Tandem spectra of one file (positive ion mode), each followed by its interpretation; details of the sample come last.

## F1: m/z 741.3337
109.1015	6	C8H13+
119.0857	3
135.1168	10	C10H15+
175.0388	9	C10H7O3+
175.1479	7	C13H19+
193.1588	12	C13H21O+
207.0653	100	C11H11O4+
211.1692	21	C13H23O2+
351.1082	6	C17H19O8+
369.1190	9	C17H21O9+
Result: The ion is C36H53O16+. Estimated probability 0.99. tR 317 s.

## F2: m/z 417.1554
167.0703	100	C9H11O3+
173.0596	15	C11H9O2+
181.0495	52	C9H9O4+
191.0703	18	C11H11O3+
205.0856	6	C12H13O3+
233.0806	20	C13H13O4+
235.0966	7	C13H15O4+
387.1435	20	C21H23O7+
417.1549	39	C22H25O8+ precursor
Result: The ion is C22H25O8+. Class: Furanoid lignans. Estimated probability 1.00. tR 319 s.

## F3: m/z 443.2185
70.0657	9	C4H8N+
72.0814	13	C4H10N+
81.0704	3
98.0605	27	C5H8NO+
115.0869	47	C5H11N2O+
137.0597	57	C8H9O2+
161.0589	5	C10H9O2+
165.0898	4
175.0754	18	C11H11O2+
177.0545	4
177.0905	3
187.0754	22	C12H11O2+
205.0846	4
220.0967	4
251.1070	3
274.1436	46	C16H20NO3+
279.1006	12	C18H15O3+
284.1271	6	C17H18NO3+
292.1537	4
296.1021	3
311.1261	15
337.1049	3
408.1796	9	C24H26NO5+
425.2039	8
426.1908	100	C24H28NO6+
443.2156	88	C24H31N2O6+ precursor
Result: The ion is C24H31N2O6+. Estimated probability 0.98. tR 313 s.

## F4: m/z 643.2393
126.9852	4
137.0596	7
163.0390	7
166.9153	4
167.0702	54	C9H11O3+
173.0595	8	C11H9O2+
175.0755	5	C11H11O2+
177.0548	5
181.0495	96	C9H9O4+
187.0759	7	C12H11O2+
191.0701	100	C11H11O3+
195.0650	5	C10H11O4+
198.2142	4
207.0647	8	C11H11O4+
208.0740	5
209.0809	9	C11H13O4+
219.1015	7	C13H15O3+
225.0760	15	C11H13O5+
231.8794	5
233.0816	16	C13H13O4+
235.0960	15	C13H15O4+
263.0915	20	C14H15O5+
325.1079	8	C19H17O5+
357.1339	11	C20H21O6+
359.1499	5	C20H23O6+
372.0727	4
385.1273	28	C21H21O7+
387.1432	8
417.1572	23
452.1732	5
630.8898	5
643.2411	13	C33H39O13+ precursor
Result: Tentative: HDPP-syringaresinol (C33H38O13, [M+H]+), COc1cc(C(=O)C(CO)Oc2c(OC)cc(C3OCC4C(c5cc(OC)c(O)c(OC)c5)OCC34)cc2OC)cc(OC)c1O, or a close isomer. tR 321 s.

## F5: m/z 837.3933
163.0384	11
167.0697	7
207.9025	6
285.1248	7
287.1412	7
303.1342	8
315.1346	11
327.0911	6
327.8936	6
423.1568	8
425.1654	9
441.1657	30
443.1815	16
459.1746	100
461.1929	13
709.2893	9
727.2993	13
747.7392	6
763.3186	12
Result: Not annotated. tR 321 s.

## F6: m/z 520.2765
69.0341	8	C4H5O+
85.0290	9	C4H5O2+
87.0446	15	C4H7O2+
97.0289	16	C5H5O2+
105.0703	5	C8H9+
115.0393	50	C5H7O3+
119.0858	3
121.1016	4
127.0392	5	C6H7O3+
131.0854	7	C10H11+
133.0496	52	C5H9O4+
133.1013	17	C10H13+
145.0492	6	C6H9O4+
147.1169	71	C11H15+
173.1325	59	C13H17+
175.1482	65	C13H19+
191.1431	100	C13H19O+
204.0661	5	C11H10NO3+
205.0691	4
209.1542	5	C13H21O2+
259.0802	4
Result: C24H42NO11+; most likely C24H38O11 as [M+NH4]+. No structure assigned. Class: Fatty Acyls. Estimated probability 0.95. tR 319 s.

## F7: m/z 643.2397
131.0492	5	C9H7O+
145.0638	4
153.0547	4	C8H9O3+
155.0696	4	C8H11O3+
163.0393	5
163.0751	4	C10H11O2+
167.0704	56	C9H11O3+
173.0598	6	C11H9O2+
175.0758	4	C11H11O2+
177.0552	7
180.0768	3
181.0496	99	C9H9O4+
191.0703	100	C11H11O3+
193.0493	4
193.0852	6	C11H13O3+
203.0703	4	C12H11O3+
205.0856	5	C12H13O3+
207.0652	7	C11H11O4+
208.0733	3
209.0813	7	C11H13O4+
219.1019	10	C13H15O3+
225.0760	16	C11H13O5+
233.0805	18	C13H13O4+
235.0962	15	C13H15O4+
263.0915	24	C14H15O5+
267.1019	4	C17H15O3+
325.1074	5	C19H17O5+
345.8818	3
357.1335	11	C20H21O6+
367.1152	4
385.1282	23	C21H21O7+
387.1406	8
417.1533	19	C22H25O8+
Result: [M+H]+ of HDPP-syringaresinol (C33H38O13); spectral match. C1(c2cc(OC)c(O)c(OC)c2)OCC2C(c3cc(OC)c(OC(CO)C(=O)c4cc(OC)c(O)c(OC)c4)c(OC)c3)OCC12. tR 320 s.

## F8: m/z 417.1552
167.0703	100	C9H11O3+
173.0598	13	C11H9O2+
181.0495	47	C9H9O4+
191.0706	16	C11H11O3+
205.0864	6	C12H13O3+
233.0808	19	C13H13O4+
235.0962	8	C13H15O4+
387.1438	23	C21H23O7+
417.1541	40	C22H25O8+ precursor
Result: The ion is C22H25O8+. Class: Furanoid lignans. Estimated probability 1.00. tR 322 s.

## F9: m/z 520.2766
69.0342	5	C4H5O+
85.0289	7	C4H5O2+
87.0445	12	C4H7O2+
97.0290	15	C5H5O2+
115.0393	38	C5H7O3+
121.0287	6	C7H5O2+
131.0859	5	C10H11+
133.0497	35	C5H9O4+
133.1015	24	C10H13+
147.1169	30	C11H15+
163.1482	3
173.1326	52	C13H17+
175.1483	41	C13H19+
191.1430	100	C13H19O+
204.0663	3
241.0718	3
Result: C24H42NO11+; most likely C24H38O11 as [M+NH4]+. No structure assigned. Class: Fatty Acyls. Estimated probability 0.95. tR 318 s.

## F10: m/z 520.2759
69.0342	5	C4H5O+
85.0290	8	C4H5O2+
87.0445	10	C4H7O2+
97.0288	12	C5H5O2+
115.0392	34	C5H7O3+
131.0855	5	C10H11+
133.0496	35	C5H9O4+
133.1012	19	C10H13+
145.0497	4
147.1168	29	C11H15+
173.1325	51	C13H17+
175.1481	40	C13H19+
191.1430	100	C13H19O+
Result: C24H42NO11+; most likely C24H38O11 as [M+NH4]+. No structure assigned. Class: Fatty Acyls. Estimated probability 0.96. tR 317 s.

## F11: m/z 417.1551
167.0703	100	C9H11O3+
173.0599	15	C11H9O2+
181.0495	46	C9H9O4+
191.0703	15	C11H11O3+
195.0658	3
205.0866	5	C12H13O3+
233.0807	20	C13H13O4+
235.0961	8	C13H15O4+
387.1432	19	C21H23O7+
417.1553	39	C22H25O8+ precursor
Result: The ion is C22H25O8+. Class: Furanoid lignans. Estimated probability 1.00. tR 321 s.

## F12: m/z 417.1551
167.0703	100	C9H11O3+
173.0598	15	C11H9O2+
181.0495	52	C9H9O4+
191.0703	18	C11H11O3+
205.0856	6	C12H13O3+
233.0807	17	C13H13O4+
235.0967	8	C13H15O4+
381.1328	3
387.1433	20	C21H23O7+
417.1543	36	C22H25O8+ precursor
Result: The ion is C22H25O8+. Class: Furanoid lignans. Estimated probability 1.00. tR 315 s.

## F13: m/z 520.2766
69.0342	9	C4H5O+
85.0289	7	C4H5O2+
87.0446	13	C4H7O2+
97.0288	14	C5H5O2+
105.0704	3
115.0393	41	C5H7O3+
121.1016	4
127.0391	4
131.0857	4	C10H11+
133.0497	43	C5H9O4+
133.1013	15	C10H13+
145.0503	4	C6H9O4+
147.1168	67	C11H15+
173.1325	60	C13H17+
175.1481	53	C13H19+
191.1430	100	C13H19O+
209.1545	5	C13H21O2+
241.0712	3
295.1030	3
Result: C24H42NO11+; most likely C24H38O11 as [M+NH4]+. No structure assigned. Class: Fatty Acyls. Estimated probability 0.95. tR 320 s.

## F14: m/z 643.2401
62.0371	6
82.8754	7
133.0166	7
153.0548	8	C8H9O3+
167.0704	89	C9H11O3+
173.0599	13	C11H9O2+
174.2199	7
177.0549	14	C10H9O3+
181.0497	100	C9H9O4+
191.0703	70	C11H11O3+
203.0710	9	C12H11O3+
208.0739	8
209.0814	16	C11H13O4+
225.0766	9	C11H13O5+
233.0813	20	C13H13O4+
235.0971	19	C13H15O4+
263.0918	21	C14H15O5+
335.8007	7
357.1331	17	C20H21O6+
385.1274	65	C21H21O7+
387.1427	28	C21H23O7+
417.1542	51	C22H25O8+
643.2382	32	C33H39O13+ precursor
Result: The ion is C33H39O13+. Class: Furanoid lignans. Estimated probability 1.00. tR 315 s.

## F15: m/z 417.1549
167.0703	100	C9H11O3+
173.0597	16	C11H9O2+
181.0496	51	C9H9O4+
191.0700	16	C11H11O3+
205.0861	7	C12H13O3+
233.0807	18	C13H13O4+
235.0965	9	C13H15O4+
387.1434	22	C21H23O7+
399.1449	3
417.1555	39	C22H25O8+ precursor
Result: The ion is C22H25O8+. Class: Furanoid lignans. Estimated probability 1.00. tR 318 s.

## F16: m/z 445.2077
69.0342	3
85.0289	19	C4H5O2+
97.0289	6	C5H5O2+
121.0289	3
121.0648	8	C8H9O+
127.0390	7	C6H7O3+
145.0492	6	C6H9O4+
149.0599	4
155.0704	10	C8H11O3+
177.0547	100	C10H9O3+
181.0857	12	C10H13O3+
209.0808	78	C11H13O4+
227.0914	60	C11H15O5+
Result: C21H33O10+; most likely C21H32O10 as [M+H]+. No structure assigned. Estimated probability 0.90. tR 321 s.

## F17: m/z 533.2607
69.0341	6	C4H5O+
85.0289	55	C4H5O2+
91.0393	4	C3H7O3+
97.0288	16	C5H5O2+
99.0446	5	C5H7O2+
109.0284	5	C6H5O2+
123.0809	4	C8H11O+
127.0391	31	C6H7O3+
133.1015	4
135.0804	13	C9H11O+
135.1170	3
145.0496	50	C6H9O4+
163.0601	4	C6H11O5+
165.1274	24	C11H17O+
175.1481	6	C13H19+
189.0762	4
191.1430	100	C13H19O+
193.1587	15	C13H21O+
207.1386	4
209.1535	18	C13H21O2+
371.2066	9	C19H31O7+
533.2592	28	C25H41O12+ precursor
Result: The ion is C25H41O12+. Estimated probability 0.98. tR 320 s.

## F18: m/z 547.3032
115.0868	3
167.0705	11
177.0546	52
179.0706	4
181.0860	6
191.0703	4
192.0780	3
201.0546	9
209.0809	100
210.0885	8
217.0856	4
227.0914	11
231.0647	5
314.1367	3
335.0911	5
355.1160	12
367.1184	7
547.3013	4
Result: No confident match or formula. tR 316 s.

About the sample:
Sample origin: Nandina domestica
MS platform: Orbitrap Fusion
Material: leaf
Setting: botanical garden, adult live plants
Dataset: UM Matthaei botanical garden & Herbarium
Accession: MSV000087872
